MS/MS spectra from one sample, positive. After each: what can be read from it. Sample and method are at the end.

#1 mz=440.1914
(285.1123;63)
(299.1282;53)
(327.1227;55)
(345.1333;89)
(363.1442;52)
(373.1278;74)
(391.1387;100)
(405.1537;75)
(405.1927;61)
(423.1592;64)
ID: Ion formula C21H30NO9+; adduct and structure open. (p = 1.00). RT = 395 s.
Fragment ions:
299.1282 = C18H19O4+
327.1227 = C19H19O5+
345.1333 = C19H21O6+ (loss of C2H9NO3)
363.1442 = C19H23O7+ (loss of C2H7NO2)
373.1278 = C20H21O7+ (loss of CH9NO2)
391.1387 = C20H23O8+ (loss of CH7NO)
405.1537 = C21H25O8+ (loss of H2O + NH3)

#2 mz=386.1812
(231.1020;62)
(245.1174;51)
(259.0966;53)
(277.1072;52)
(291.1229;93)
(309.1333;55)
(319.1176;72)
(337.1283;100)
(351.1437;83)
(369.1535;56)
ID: Ion C18H28NO8+, likely [M+NH4]+ of C18H24O8; structure open. (p = 0.98). RT = 395 s.
Fragment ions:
245.1174 = C15H17O3+
259.0966 = C15H15O4+
277.1072 = C15H17O5+
291.1229 = C16H19O5+ (loss of C2H9NO3)
309.1333 = C16H21O6+ (loss of C2H7NO2)
319.1176 = C17H19O6+ (loss of CH9NO2)
337.1283 = C17H21O7+ (loss of CH7NO)
351.1437 = C18H23O7+ (loss of H2O + NH3)

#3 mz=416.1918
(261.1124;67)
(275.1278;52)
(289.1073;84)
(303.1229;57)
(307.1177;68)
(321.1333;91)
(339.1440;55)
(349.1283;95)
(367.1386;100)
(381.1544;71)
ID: Ion C19H30NO9+, likely [M+NH4]+ of C19H26O9; structure open. (p = 0.97). RT = 396 s.
Fragment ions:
275.1278 = C16H19O4+
289.1073 = C16H17O5+
303.1229 = C17H19O5+
307.1177 = C16H19O6+
321.1333 = C17H21O6+ (loss of C2H9NO3)
339.1440 = C17H23O7+ (loss of C2H7NO2)
349.1283 = C18H21O7+ (loss of CH9NO2)
367.1386 = C18H23O8+ (loss of CH7NO)
381.1544 = C19H25O8+ (loss of H2O + NH3)

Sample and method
Source given for the study: Ocean Environmental Samples
Acquired on: Q Exactive
Method: Q Exactive
Project: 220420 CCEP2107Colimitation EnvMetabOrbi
